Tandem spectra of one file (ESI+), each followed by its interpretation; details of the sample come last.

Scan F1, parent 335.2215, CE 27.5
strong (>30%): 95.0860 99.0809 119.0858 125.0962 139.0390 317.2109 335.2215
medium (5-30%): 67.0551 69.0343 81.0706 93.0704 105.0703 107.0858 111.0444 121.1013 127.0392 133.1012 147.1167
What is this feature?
The ion is best explained as C20H31O4+.
Peaks: 335.2215 C20H31O4+ (precursor); 317.2109 C20H29O3+ loss of H2O; 147.1167 C11H15+ loss of C9H16O4; 139.0390 C7H7O3+ loss of C13H24O; 133.1012 C10H13+; 127.0392 C6H7O3+; 125.0962 C8H13O+; 121.1013 C9H13+; 119.0858 C9H11+; 111.0444 C6H7O2+; 107.0858 C8H11+; 105.0703 C8H9+; 99.0809 C6H11O+; 95.0860 C7H11+; 93.0704 C7H9+; 81.0706 C6H9+; 69.0343 C4H5O+; 67.0551 C5H7+

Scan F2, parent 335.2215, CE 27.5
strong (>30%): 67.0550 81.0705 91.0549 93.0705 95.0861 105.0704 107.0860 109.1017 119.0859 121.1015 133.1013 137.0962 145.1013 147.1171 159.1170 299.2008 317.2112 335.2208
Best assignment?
The ion is C20H31O4+. Estimated probability 1.00.
Peaks: 335.2208 C20H31O4+ (precursor); 317.2112 C20H29O3+ loss of H2O; 299.2008 C20H27O2+ loss of 2 H2O; 159.1170 C12H15+ loss of C8H16O4; 147.1171 C11H15+ loss of C9H16O4; 145.1013 C11H13+ loss of C9H18O4; 137.0962 C9H13O+ loss of C11H18O3; 133.1013 C10H13+; 121.1015 C9H13+; 119.0859 C9H11+; 109.1017 C8H13+; 107.0860 C8H11+; 105.0704 C8H9+; 95.0861 C7H11+; 93.0705 C7H9+; 91.0549 C7H7+; 81.0705 C6H9+; 67.0550 C5H7+

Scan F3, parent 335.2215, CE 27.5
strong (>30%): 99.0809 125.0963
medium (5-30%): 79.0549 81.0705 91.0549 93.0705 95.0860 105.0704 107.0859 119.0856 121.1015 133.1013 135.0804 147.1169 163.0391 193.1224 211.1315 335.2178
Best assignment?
The ion is C20H31O4+. Estimated probability 1.00.
Peaks: 193.1224 C12H17O2+ loss of C8H14O2; 163.0391 C9H7O3+ loss of C11H24O; 147.1169 C11H15+ loss of C9H16O4; 135.0804 C9H11O+; 133.1013 C10H13+; 125.0963 C8H13O+; 121.1015 C9H13+; 119.0856 C9H11+; 107.0859 C8H11+; 105.0704 C8H9+; 99.0809 C6H11O+; 95.0860 C7H11+; 93.0705 C7H9+; 91.0549 C7H7+; 81.0705 C6H9+; 79.0549 C6H7+

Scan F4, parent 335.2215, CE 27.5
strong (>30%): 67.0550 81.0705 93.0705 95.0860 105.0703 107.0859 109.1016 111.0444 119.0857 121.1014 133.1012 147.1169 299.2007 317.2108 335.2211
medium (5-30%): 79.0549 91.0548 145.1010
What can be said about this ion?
The ion is C20H31O4+. Estimated probability 1.00.
Peaks: 335.2211 C20H31O4+ (precursor); 317.2108 C20H29O3+ loss of H2O; 299.2007 C20H27O2+ loss of 2 H2O; 147.1169 C11H15+ loss of C9H16O4; 145.1010 C11H13+ loss of C9H18O4; 133.1012 C10H13+; 121.1014 C9H13+; 119.0857 C9H11+; 111.0444 C6H7O2+; 109.1016 C8H13+; 107.0859 C8H11+; 105.0703 C8H9+; 95.0860 C7H11+; 93.0705 C7H9+; 91.0548 C7H7+; 81.0705 C6H9+; 79.0549 C6H7+; 67.0550 C5H7+

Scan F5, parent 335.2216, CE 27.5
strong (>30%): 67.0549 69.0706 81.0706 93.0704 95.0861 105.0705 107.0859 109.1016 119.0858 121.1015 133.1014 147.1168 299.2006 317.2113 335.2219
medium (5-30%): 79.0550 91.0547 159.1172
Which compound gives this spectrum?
The ion is C20H31O4+. Estimated probability 1.00.
Peaks: 335.2219 C20H31O4+ (precursor); 317.2113 C20H29O3+ loss of H2O; 299.2006 C20H27O2+ loss of 2 H2O; 159.1172 C12H15+ loss of C8H16O4; 147.1168 C11H15+ loss of C9H16O4; 133.1014 C10H13+; 121.1015 C9H13+; 119.0858 C9H11+; 109.1016 C8H13+; 107.0859 C8H11+; 105.0705 C8H9+; 95.0861 C7H11+; 93.0704 C7H9+; 91.0547 C7H7+; 81.0706 C6H9+; 79.0550 C6H7+; 69.0706 C5H9+; 67.0549 C5H7+

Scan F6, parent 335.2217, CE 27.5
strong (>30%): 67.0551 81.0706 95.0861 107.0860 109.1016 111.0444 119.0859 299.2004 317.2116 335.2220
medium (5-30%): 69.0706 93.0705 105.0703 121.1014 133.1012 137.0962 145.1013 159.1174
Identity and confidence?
The ion is C20H31O4+. Estimated probability 1.00.
Peaks: 335.2220 C20H31O4+ (precursor); 317.2116 C20H29O3+ loss of H2O; 299.2004 C20H27O2+ loss of 2 H2O; 159.1174 C12H15+ loss of C8H16O4; 145.1013 C11H13+ loss of C9H18O4; 137.0962 C9H13O+ loss of C11H18O3; 133.1012 C10H13+; 121.1014 C9H13+; 119.0859 C9H11+; 111.0444 C6H7O2+; 109.1016 C8H13+; 107.0860 C8H11+; 105.0703 C8H9+; 95.0861 C7H11+; 93.0705 C7H9+; 81.0706 C6H9+; 69.0706 C5H9+; 67.0551 C5H7+

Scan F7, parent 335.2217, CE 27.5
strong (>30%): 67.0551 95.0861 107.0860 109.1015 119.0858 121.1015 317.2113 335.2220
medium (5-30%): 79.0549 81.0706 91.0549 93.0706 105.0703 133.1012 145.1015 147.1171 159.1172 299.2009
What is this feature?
The ion is C20H31O4+. Estimated probability 1.00.
Peaks: 335.2220 C20H31O4+ (precursor); 317.2113 C20H29O3+ loss of H2O; 299.2009 C20H27O2+ loss of 2 H2O; 159.1172 C12H15+ loss of C8H16O4; 147.1171 C11H15+ loss of C9H16O4; 145.1015 C11H13+ loss of C9H18O4; 133.1012 C10H13+; 121.1015 C9H13+; 119.0858 C9H11+; 109.1015 C8H13+; 107.0860 C8H11+; 105.0703 C8H9+; 95.0861 C7H11+; 93.0706 C7H9+; 91.0549 C7H7+; 81.0706 C6H9+; 79.0549 C6H7+; 67.0551 C5H7+

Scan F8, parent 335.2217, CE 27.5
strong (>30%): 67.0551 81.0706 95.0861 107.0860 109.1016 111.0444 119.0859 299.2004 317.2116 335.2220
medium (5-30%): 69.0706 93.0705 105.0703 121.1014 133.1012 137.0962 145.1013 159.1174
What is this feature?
The ion is C20H31O4+. Estimated probability 1.00.
Peaks: 335.2220 C20H31O4+ (precursor); 317.2116 C20H29O3+ loss of H2O; 299.2004 C20H27O2+ loss of 2 H2O; 159.1174 C12H15+ loss of C8H16O4; 145.1013 C11H13+ loss of C9H18O4; 137.0962 C9H13O+ loss of C11H18O3; 133.1012 C10H13+; 121.1014 C9H13+; 119.0859 C9H11+; 111.0444 C6H7O2+; 109.1016 C8H13+; 107.0860 C8H11+; 105.0703 C8H9+; 95.0861 C7H11+; 93.0705 C7H9+; 81.0706 C6H9+; 69.0706 C5H9+; 67.0551 C5H7+

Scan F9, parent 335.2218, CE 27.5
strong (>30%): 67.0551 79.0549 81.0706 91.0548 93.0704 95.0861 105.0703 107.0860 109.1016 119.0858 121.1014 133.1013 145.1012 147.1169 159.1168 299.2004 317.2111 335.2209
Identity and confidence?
The ion is C20H31O4+. Estimated probability 1.00.
Peaks: 335.2209 C20H31O4+ (precursor); 317.2111 C20H29O3+ loss of H2O; 299.2004 C20H27O2+ loss of 2 H2O; 159.1168 C12H15+ loss of C8H16O4; 147.1169 C11H15+ loss of C9H16O4; 145.1012 C11H13+ loss of C9H18O4; 133.1013 C10H13+; 121.1014 C9H13+; 119.0858 C9H11+; 109.1016 C8H13+; 107.0860 C8H11+; 105.0703 C8H9+; 95.0861 C7H11+; 93.0704 C7H9+; 91.0548 C7H7+; 81.0706 C6H9+; 79.0549 C6H7+; 67.0551 C5H7+

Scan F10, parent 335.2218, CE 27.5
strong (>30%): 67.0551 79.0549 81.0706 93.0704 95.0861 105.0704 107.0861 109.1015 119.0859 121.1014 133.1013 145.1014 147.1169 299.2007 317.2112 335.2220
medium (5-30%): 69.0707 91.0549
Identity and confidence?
The ion is C20H31O4+. Estimated probability 1.00.
Peaks: 335.2220 C20H31O4+ (precursor); 317.2112 C20H29O3+ loss of H2O; 299.2007 C20H27O2+ loss of 2 H2O; 147.1169 C11H15+ loss of C9H16O4; 145.1014 C11H13+ loss of C9H18O4; 133.1013 C10H13+; 121.1014 C9H13+; 119.0859 C9H11+; 109.1015 C8H13+; 107.0861 C8H11+; 105.0704 C8H9+; 95.0861 C7H11+; 93.0704 C7H9+; 91.0549 C7H7+; 81.0706 C6H9+; 79.0549 C6H7+; 69.0707 C5H9+; 67.0551 C5H7+

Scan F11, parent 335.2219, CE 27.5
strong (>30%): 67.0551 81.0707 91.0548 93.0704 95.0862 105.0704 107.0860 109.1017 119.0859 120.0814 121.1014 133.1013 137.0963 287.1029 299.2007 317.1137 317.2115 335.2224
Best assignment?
The ion is best explained as C20H31O4+.
Peaks: 335.2224 C20H31O4+ (precursor); 317.2115 C20H29O3+ loss of H2O; 299.2007 C20H27O2+ loss of 2 H2O; 137.0963 C9H13O+ loss of C11H18O3; 133.1013 C10H13+; 121.1014 C9H13+; 119.0859 C9H11+; 109.1017 C8H13+; 107.0860 C8H11+; 105.0704 C8H9+; 95.0862 C7H11+; 93.0704 C7H9+; 91.0548 C7H7+; 81.0707 C6H9+; 67.0551 C5H7+

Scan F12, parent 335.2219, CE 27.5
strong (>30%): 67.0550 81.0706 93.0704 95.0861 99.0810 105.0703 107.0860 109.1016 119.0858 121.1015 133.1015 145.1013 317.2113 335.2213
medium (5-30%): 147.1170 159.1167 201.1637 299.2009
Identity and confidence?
The ion is C20H31O4+. Estimated probability 1.00.
Peaks: 335.2213 C20H31O4+ (precursor); 317.2113 C20H29O3+ loss of H2O; 299.2009 C20H27O2+ loss of 2 H2O; 201.1637 C15H21+ loss of C5H10O4; 159.1167 C12H15+ loss of C8H16O4; 147.1170 C11H15+ loss of C9H16O4; 145.1013 C11H13+ loss of C9H18O4; 133.1015 C10H13+; 121.1015 C9H13+; 119.0858 C9H11+; 109.1016 C8H13+; 107.0860 C8H11+; 105.0703 C8H9+; 99.0810 C6H11O+; 95.0861 C7H11+; 93.0704 C7H9+; 81.0706 C6H9+; 67.0550 C5H7+

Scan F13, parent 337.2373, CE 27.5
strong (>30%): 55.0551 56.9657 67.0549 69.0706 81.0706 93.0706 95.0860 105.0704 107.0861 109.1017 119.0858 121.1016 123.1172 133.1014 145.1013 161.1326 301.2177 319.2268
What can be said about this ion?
The ion is C20H33O4+. Estimated probability 1.00.
Peaks: 319.2268 C20H31O3+ loss of H2O; 301.2177 C20H29O2+ loss of 2 H2O; 161.1326 C12H17+ loss of C8H16O4; 145.1013 C11H13+ loss of C9H20O4; 133.1014 C10H13+; 123.1172 C9H15+; 121.1016 C9H13+; 119.0858 C9H11+; 109.1017 C8H13+; 107.0861 C8H11+; 105.0704 C8H9+; 95.0860 C7H11+; 93.0706 C7H9+; 81.0706 C6H9+; 69.0706 C5H9+; 67.0549 C5H7+; 55.0551 C4H7+

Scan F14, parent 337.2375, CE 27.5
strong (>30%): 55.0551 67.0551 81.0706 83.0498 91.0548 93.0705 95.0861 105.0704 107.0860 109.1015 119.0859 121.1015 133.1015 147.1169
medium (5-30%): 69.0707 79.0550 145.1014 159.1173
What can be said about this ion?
Likely formula C20H32O4 ([M+H]+, ion C20H33O4+). Estimated probability 0.75.
Peaks: 159.1173 C12H15+ loss of C8H18O4; 147.1169 C11H15+ loss of C9H18O4; 145.1014 C11H13+ loss of C9H20O4; 133.1015 C10H13+; 121.1015 C9H13+; 119.0859 C9H11+; 109.1015 C8H13+; 107.0860 C8H11+; 105.0704 C8H9+; 95.0861 C7H11+; 93.0705 C7H9+; 91.0548 C7H7+; 83.0498 C5H7O+; 81.0706 C6H9+; 79.0550 C6H7+; 69.0707 C5H9+; 67.0551 C5H7+; 55.0551 C4H7+

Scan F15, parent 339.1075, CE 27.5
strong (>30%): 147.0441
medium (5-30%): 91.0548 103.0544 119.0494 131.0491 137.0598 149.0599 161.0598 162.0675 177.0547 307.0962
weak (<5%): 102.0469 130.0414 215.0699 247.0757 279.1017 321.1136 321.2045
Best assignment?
Likely formula C16H18O8 ([M+H]+, ion C16H19O8+). Estimated probability 0.90.
Ranked candidates for C16H18O8 [M+H]+: O=C(C=Cc1ccc(O)cc1)OC1CC(O)(C(=O)O)CC(O)C1O, p=17%; O=C(C=Cc1ccc(O)cc1)OC(=O)C1(O)CC(O)C(O)C(O)C1, p=3%; something else, p=80%
Peaks: 215.0699 C13H11O3+ loss of C3H8O5; 177.0547 C10H9O3+ loss of C6H10O5; 162.0675 C10H10O2+•; 161.0598 C10H9O2+ loss of C6H10O6; 149.0599 C9H9O2+ loss of C7H10O6; 147.0441 C9H7O2+ loss of C7H12O6; 137.0598 C8H9O2+; 131.0491 C9H7O+; 119.0494 C8H7O+; 103.0544 C8H7+; 91.0548 C7H7+

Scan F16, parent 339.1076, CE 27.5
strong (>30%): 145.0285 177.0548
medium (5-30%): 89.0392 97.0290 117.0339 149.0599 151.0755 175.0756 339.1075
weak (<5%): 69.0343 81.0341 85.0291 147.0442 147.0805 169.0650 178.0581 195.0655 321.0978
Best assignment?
The ion is C16H19O8+. Likely class: Cinnamic acids and derivatives. Estimated probability 1.00.
Peaks: 339.1075 C16H19O8+ (precursor); 177.0548 C10H9O3+ loss of C6H10O5; 175.0756 C11H11O2+ loss of C5H8O6; 151.0755 C9H11O2+ loss of C7H8O6; 149.0599 C9H9O2+ loss of C7H10O6; 147.0805 C10H11O+ loss of C6H8O7; 145.0285 C9H5O2+ loss of C7H14O6; 117.0339 C8H5O+; 97.0290 C5H5O2+; 89.0392 C7H5+; 69.0343 C4H5O+

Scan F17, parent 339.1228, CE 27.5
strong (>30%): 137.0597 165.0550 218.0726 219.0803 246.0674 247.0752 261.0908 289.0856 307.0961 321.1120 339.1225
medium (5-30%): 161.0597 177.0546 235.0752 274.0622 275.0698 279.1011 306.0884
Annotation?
The ion is C20H19O5+. Estimated probability 1.00.
Peaks: 339.1225 C20H19O5+ (precursor); 321.1120 C20H17O4+ loss of H2O; 307.0961 C19H15O4+ loss of CH4O; 306.0884 C19H14O4+•; 289.0856 C19H13O3+ loss of CH6O2; 274.0622 C18H10O3+•; 261.0908 C18H13O2+ loss of C2H6O3; 247.0752 C17H11O2+ loss of C3H8O3; 246.0674 C17H10O2+•; 235.0752 C16H11O2+ loss of C4H8O3; 219.0803 C16H11O+ loss of C4H8O4; 218.0726 C16H10O+•; 177.0546 C10H9O3+ loss of C10H10O2; 165.0550 C9H9O3+ loss of C11H10O2; 161.0597 C10H9O2+ loss of C10H10O3; 137.0597 C8H9O2+

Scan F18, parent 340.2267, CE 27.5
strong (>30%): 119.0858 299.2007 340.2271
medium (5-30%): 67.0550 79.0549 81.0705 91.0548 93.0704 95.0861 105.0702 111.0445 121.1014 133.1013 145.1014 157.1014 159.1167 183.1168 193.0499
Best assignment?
The ion is C22H30NO2+. Estimated probability 0.99.
Peaks: 340.2271 C22H30NO2+ (precursor); 299.2007 C20H27O2+ loss of C2H3N; 183.1168 C14H15+ loss of C8H15NO2; 159.1167 C12H15+ loss of C10H15NO2; 157.1014 C12H13+ loss of C10H17NO2; 145.1014 C11H13+ loss of C11H17NO2; 133.1013 C10H13+; 121.1014 C9H13+; 119.0858 C9H11+; 111.0445 C6H7O2+; 105.0702 C8H9+; 95.0861 C7H11+; 93.0704 C7H9+; 91.0548 C7H7+; 81.0705 C6H9+; 79.0549 C6H7+; 67.0550 C5H7+

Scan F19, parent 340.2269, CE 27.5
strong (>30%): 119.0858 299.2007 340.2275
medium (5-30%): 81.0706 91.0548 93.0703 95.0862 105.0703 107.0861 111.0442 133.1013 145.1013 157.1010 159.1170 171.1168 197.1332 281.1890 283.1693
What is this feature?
The ion is C22H30NO2+. Estimated probability 0.99.
Peaks: 340.2275 C22H30NO2+ (precursor); 299.2007 C20H27O2+ loss of C2H3N; 283.1693 C19H23O2+ loss of C3H7N; 197.1332 C15H17+ loss of C7H13NO2; 171.1168 C13H15+ loss of C9H15NO2; 159.1170 C12H15+ loss of C10H15NO2; 157.1010 C12H13+ loss of C10H17NO2; 145.1013 C11H13+ loss of C11H17NO2; 133.1013 C10H13+; 119.0858 C9H11+; 111.0442 C6H7O2+; 107.0861 C8H11+; 105.0703 C8H9+; 95.0862 C7H11+; 93.0703 C7H9+; 91.0548 C7H7+; 81.0706 C6H9+

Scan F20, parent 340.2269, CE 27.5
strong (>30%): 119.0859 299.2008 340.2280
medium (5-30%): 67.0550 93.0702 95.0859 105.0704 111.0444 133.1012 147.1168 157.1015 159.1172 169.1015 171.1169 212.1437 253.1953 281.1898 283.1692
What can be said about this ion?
The ion is C22H30NO2+. Estimated probability 0.99.
Peaks: 340.2280 C22H30NO2+ (precursor); 299.2008 C20H27O2+ loss of C2H3N; 283.1692 C19H23O2+ loss of C3H7N; 281.1898 C20H25O+ loss of C2H5NO; 253.1953 C19H25+ loss of C3H5NO2; 212.1437 C15H18N+ loss of C7H12O2; 171.1169 C13H15+ loss of C9H15NO2; 169.1015 C13H13+ loss of C9H17NO2; 159.1172 C12H15+ loss of C10H15NO2; 157.1015 C12H13+ loss of C10H17NO2; 147.1168 C11H15+ loss of C11H15NO2; 133.1012 C10H13+; 119.0859 C9H11+; 111.0444 C6H7O2+; 105.0704 C8H9+; 95.0859 C7H11+; 93.0702 C7H9+; 67.0550 C5H7+

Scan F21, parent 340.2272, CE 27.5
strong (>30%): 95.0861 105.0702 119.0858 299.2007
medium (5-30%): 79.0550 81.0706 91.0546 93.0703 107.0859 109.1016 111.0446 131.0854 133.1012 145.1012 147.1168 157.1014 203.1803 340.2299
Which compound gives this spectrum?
The ion is C22H30NO2+. Estimated probability 0.99.
Peaks: 340.2299 C22H30NO2+ (precursor); 299.2007 C20H27O2+ loss of C2H3N; 203.1803 C15H23+ loss of C7H7NO2; 157.1014 C12H13+ loss of C10H17NO2; 147.1168 C11H15+ loss of C11H15NO2; 145.1012 C11H13+ loss of C11H17NO2; 133.1012 C10H13+; 131.0854 C10H11+; 119.0858 C9H11+; 111.0446 C6H7O2+; 109.1016 C8H13+; 107.0859 C8H11+; 105.0702 C8H9+; 95.0861 C7H11+; 93.0703 C7H9+; 91.0546 C7H7+; 81.0706 C6H9+; 79.0550 C6H7+

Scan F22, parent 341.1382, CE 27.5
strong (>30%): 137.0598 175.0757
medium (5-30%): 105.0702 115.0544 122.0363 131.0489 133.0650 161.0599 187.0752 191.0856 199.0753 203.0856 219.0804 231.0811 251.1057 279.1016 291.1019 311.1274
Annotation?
The ion is C20H21O5+. Estimated probability 1.00.
Peaks: 311.1274 C19H19O4+ loss of CH2O; 291.1019 C19H15O3+ loss of CH6O2; 279.1016 C18H15O3+ loss of C2H6O2; 231.0811 C17H11O+ loss of C3H10O4; 219.0804 C16H11O+ loss of C4H10O4; 203.0856 C16H11+ loss of C4H10O5; 199.0753 C13H11O2+ loss of C7H10O3; 191.0856 C15H11+ loss of C5H10O5; 187.0752 C12H11O2+ loss of C8H10O3; 175.0757 C11H11O2+ loss of C9H10O3; 161.0599 C10H9O2+ loss of C10H12O3; 137.0598 C8H9O2+; 133.0650 C9H9O+; 131.0489 C9H7O+; 115.0544 C9H7+; 105.0702 C8H9+

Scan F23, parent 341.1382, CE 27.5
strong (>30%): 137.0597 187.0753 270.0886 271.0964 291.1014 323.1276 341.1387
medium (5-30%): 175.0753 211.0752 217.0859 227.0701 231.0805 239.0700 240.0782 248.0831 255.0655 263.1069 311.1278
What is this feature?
The ion is C20H21O5+. Estimated probability 1.00.
Peaks: 341.1387 C20H21O5+ (precursor); 323.1276 C20H19O4+ loss of H2O; 311.1278 C19H19O4+ loss of CH2O; 291.1014 C19H15O3+ loss of CH6O2; 271.0964 C16H15O4+ loss of C4H6O; 270.0886 C16H14O4+•; 263.1069 C18H15O2+ loss of C2H6O3; 255.0655 C15H11O4+ loss of C5H10O; 248.0831 C17H12O2+•; 240.0782 C15H12O3+•; 239.0700 C15H11O3+ loss of C5H10O2; 231.0805 C17H11O+ loss of C3H10O4; 227.0701 C14H11O3+ loss of C6H10O2; 217.0859 C13H13O3+ loss of C7H8O2; 211.0752 C14H11O2+ loss of C6H10O3; 187.0753 C12H11O2+ loss of C8H10O3; 175.0753 C11H11O2+ loss of C9H10O3; 137.0597 C8H9O2+

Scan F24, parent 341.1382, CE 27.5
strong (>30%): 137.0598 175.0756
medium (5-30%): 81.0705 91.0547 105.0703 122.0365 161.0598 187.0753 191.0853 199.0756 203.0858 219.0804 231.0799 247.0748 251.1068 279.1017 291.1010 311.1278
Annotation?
The ion is C20H21O5+. Estimated probability 1.00.
Peaks: 311.1278 C19H19O4+ loss of CH2O; 279.1017 C18H15O3+ loss of C2H6O2; 251.1068 C17H15O2+ loss of C3H6O3; 219.0804 C16H11O+ loss of C4H10O4; 203.0858 C16H11+ loss of C4H10O5; 199.0756 C13H11O2+ loss of C7H10O3; 191.0853 C15H11+ loss of C5H10O5; 187.0753 C12H11O2+ loss of C8H10O3; 175.0756 C11H11O2+ loss of C9H10O3; 161.0598 C10H9O2+ loss of C10H12O3; 137.0598 C8H9O2+; 105.0703 C8H9+; 91.0547 C7H7+; 81.0705 C6H9+

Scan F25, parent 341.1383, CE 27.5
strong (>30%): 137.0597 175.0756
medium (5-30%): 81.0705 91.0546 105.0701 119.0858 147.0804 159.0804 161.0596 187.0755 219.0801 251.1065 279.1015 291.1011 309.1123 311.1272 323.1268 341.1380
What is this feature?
The ion is C20H21O5+. Estimated probability 1.00.
Peaks: 341.1380 C20H21O5+ (precursor); 309.1123 C19H17O4+ loss of CH4O; 279.1015 C18H15O3+ loss of C2H6O2; 251.1065 C17H15O2+ loss of C3H6O3; 219.0801 C16H11O+ loss of C4H10O4; 187.0755 C12H11O2+ loss of C8H10O3; 175.0756 C11H11O2+ loss of C9H10O3; 161.0596 C10H9O2+ loss of C10H12O3; 159.0804 C11H11O+ loss of C9H10O4; 147.0804 C10H11O+ loss of C10H10O4; 137.0597 C8H9O2+; 119.0858 C9H11+; 105.0701 C8H9+; 91.0546 C7H7+; 81.0705 C6H9+

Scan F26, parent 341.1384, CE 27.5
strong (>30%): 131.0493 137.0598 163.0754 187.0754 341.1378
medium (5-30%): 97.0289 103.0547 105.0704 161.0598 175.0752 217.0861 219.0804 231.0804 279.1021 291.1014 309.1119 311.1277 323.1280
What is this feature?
The ion is C20H21O5+. Estimated probability 1.00.
Peaks: 341.1378 C20H21O5+ (precursor); 323.1280 C20H19O4+ loss of H2O; 311.1277 C19H19O4+ loss of CH2O; 309.1119 C19H17O4+ loss of CH4O; 291.1014 C19H15O3+ loss of CH6O2; 279.1021 C18H15O3+ loss of C2H6O2; 231.0804 C17H11O+ loss of C3H10O4; 219.0804 C16H11O+ loss of C4H10O4; 217.0861 C13H13O3+ loss of C7H8O2; 187.0754 C12H11O2+ loss of C8H10O3; 175.0752 C11H11O2+ loss of C9H10O3; 163.0754 C10H11O2+ loss of C10H10O3; 161.0598 C10H9O2+ loss of C10H12O3; 137.0598 C8H9O2+; 131.0493 C9H7O+; 105.0704 C8H9+; 103.0547 C8H7+; 97.0289 C5H5O2+

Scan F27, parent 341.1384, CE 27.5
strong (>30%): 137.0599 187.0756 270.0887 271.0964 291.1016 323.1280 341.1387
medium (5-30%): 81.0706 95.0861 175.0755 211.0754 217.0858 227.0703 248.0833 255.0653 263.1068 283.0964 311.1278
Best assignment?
The ion is C20H21O5+. Estimated probability 1.00.
Peaks: 341.1387 C20H21O5+ (precursor); 323.1280 C20H19O4+ loss of H2O; 311.1278 C19H19O4+ loss of CH2O; 291.1016 C19H15O3+ loss of CH6O2; 283.0964 C17H15O4+ loss of C3H6O; 271.0964 C16H15O4+ loss of C4H6O; 270.0887 C16H14O4+•; 263.1068 C18H15O2+ loss of C2H6O3; 255.0653 C15H11O4+ loss of C5H10O; 248.0833 C17H12O2+•; 227.0703 C14H11O3+ loss of C6H10O2; 217.0858 C13H13O3+ loss of C7H8O2; 211.0754 C14H11O2+ loss of C6H10O3; 187.0756 C12H11O2+ loss of C8H10O3; 175.0755 C11H11O2+ loss of C9H10O3; 137.0599 C8H9O2+; 95.0861 C7H11+; 81.0706 C6H9+

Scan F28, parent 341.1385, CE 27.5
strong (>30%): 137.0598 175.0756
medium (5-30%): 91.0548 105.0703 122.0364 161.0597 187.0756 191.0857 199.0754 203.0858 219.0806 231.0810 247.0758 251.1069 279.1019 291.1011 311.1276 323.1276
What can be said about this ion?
The ion is C20H21O5+. Estimated probability 1.00.
Peaks: 323.1276 C20H19O4+ loss of H2O; 311.1276 C19H19O4+ loss of CH2O; 279.1019 C18H15O3+ loss of C2H6O2; 251.1069 C17H15O2+ loss of C3H6O3; 247.0758 C17H11O2+ loss of C3H10O3; 231.0810 C17H11O+ loss of C3H10O4; 219.0806 C16H11O+ loss of C4H10O4; 203.0858 C16H11+ loss of C4H10O5; 199.0754 C13H11O2+ loss of C7H10O3; 191.0857 C15H11+ loss of C5H10O5; 187.0756 C12H11O2+ loss of C8H10O3; 175.0756 C11H11O2+ loss of C9H10O3; 161.0597 C10H9O2+ loss of C10H12O3; 137.0598 C8H9O2+; 105.0703 C8H9+; 91.0548 C7H7+

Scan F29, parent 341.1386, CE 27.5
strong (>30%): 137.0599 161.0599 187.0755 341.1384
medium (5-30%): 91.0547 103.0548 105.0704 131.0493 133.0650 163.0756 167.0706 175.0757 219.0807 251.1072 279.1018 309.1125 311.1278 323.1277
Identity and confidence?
The ion is C20H21O5+. Estimated probability 1.00.
Peaks: 341.1384 C20H21O5+ (precursor); 323.1277 C20H19O4+ loss of H2O; 311.1278 C19H19O4+ loss of CH2O; 309.1125 C19H17O4+ loss of CH4O; 279.1018 C18H15O3+ loss of C2H6O2; 251.1072 C17H15O2+ loss of C3H6O3; 219.0807 C16H11O+ loss of C4H10O4; 187.0755 C12H11O2+ loss of C8H10O3; 175.0757 C11H11O2+ loss of C9H10O3; 167.0706 C9H11O3+ loss of C11H10O2; 163.0756 C10H11O2+ loss of C10H10O3; 161.0599 C10H9O2+ loss of C10H12O3; 137.0599 C8H9O2+; 133.0650 C9H9O+; 131.0493 C9H7O+; 105.0704 C8H9+; 103.0548 C8H7+; 91.0547 C7H7+

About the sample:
Species named by the depositors: Solidago canadensis
MS platform: Q Exactive
Dataset: Reference metabolome of Solidago canadensis, several tissues, redundant spectra removed
